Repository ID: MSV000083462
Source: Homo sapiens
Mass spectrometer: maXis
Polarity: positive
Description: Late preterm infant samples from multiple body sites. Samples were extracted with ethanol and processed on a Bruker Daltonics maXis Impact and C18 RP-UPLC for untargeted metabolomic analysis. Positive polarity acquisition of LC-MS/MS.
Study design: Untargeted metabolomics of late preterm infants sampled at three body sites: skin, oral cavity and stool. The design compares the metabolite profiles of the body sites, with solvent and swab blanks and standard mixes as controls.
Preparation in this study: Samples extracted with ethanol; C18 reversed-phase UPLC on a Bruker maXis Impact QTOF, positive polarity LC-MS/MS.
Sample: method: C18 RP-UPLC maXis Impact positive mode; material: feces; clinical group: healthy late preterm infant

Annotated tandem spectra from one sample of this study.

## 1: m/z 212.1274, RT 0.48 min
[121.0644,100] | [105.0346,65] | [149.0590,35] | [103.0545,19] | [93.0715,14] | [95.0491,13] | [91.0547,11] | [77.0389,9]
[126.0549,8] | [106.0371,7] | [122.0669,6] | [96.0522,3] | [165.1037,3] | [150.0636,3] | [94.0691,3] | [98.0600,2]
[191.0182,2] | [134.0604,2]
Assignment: Ion formula C11H18NO3+; adduct and structure open. (p = 1.00).
Fragment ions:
  77.0389 = C6H5+
  91.0547 = C7H7+
  93.0715 = C7H9+
  95.0491 = C6H7O+
  103.0545 = C8H7+
  105.0346 = C7H5O+
  121.0644 = C8H9O+
  126.0549 = C6H8NO2+
  149.0590 = C9H9O2+

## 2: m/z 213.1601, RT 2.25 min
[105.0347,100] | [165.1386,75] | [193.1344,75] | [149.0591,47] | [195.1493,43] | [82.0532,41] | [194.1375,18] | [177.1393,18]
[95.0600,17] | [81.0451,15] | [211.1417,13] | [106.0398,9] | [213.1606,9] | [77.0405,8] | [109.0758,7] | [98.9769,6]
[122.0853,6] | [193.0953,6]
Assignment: Best ion formula, uncertain: C11H21N2O2+. (p = 0.79).
Fragment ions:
  81.0451 = C4H5N2+
  95.0600 = C5H7N2+
  105.0347 = C7H5O+
  109.0758 = C6H9N2+
  165.1386 = C10H17N2+
  177.1393 = C11H17N2+
  195.1493 = C11H19N2O+
  213.1606 = C11H21N2O2+ precursor

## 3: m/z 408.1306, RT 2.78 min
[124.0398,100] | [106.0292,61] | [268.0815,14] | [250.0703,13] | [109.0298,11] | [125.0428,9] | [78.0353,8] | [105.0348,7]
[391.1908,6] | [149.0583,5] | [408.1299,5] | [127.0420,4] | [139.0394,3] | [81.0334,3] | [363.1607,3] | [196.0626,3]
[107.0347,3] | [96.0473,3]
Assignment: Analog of Poliothrysoside (O=C(OCC1OC(Oc2ccc(O)cc2CO)C(O)C(O)C1O)c1ccccc1); mass difference +0.9952, +N -CH. Likely C19H21NO9, observed as [M+H]+. Treat the relationship as a lead only.
Fragment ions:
  78.0353 = C5H4N+
  81.0334 = C5H5O+
  105.0348 = C7H5O+
  106.0292 = C6H4NO+
  109.0298 = C6H5O2+
  124.0398 = C6H6NO2+
  149.0583 = C9H9O2+
  250.0703 = C12H12NO5+
  268.0815 = C12H14NO6+
  408.1299 = C19H22NO9+ precursor
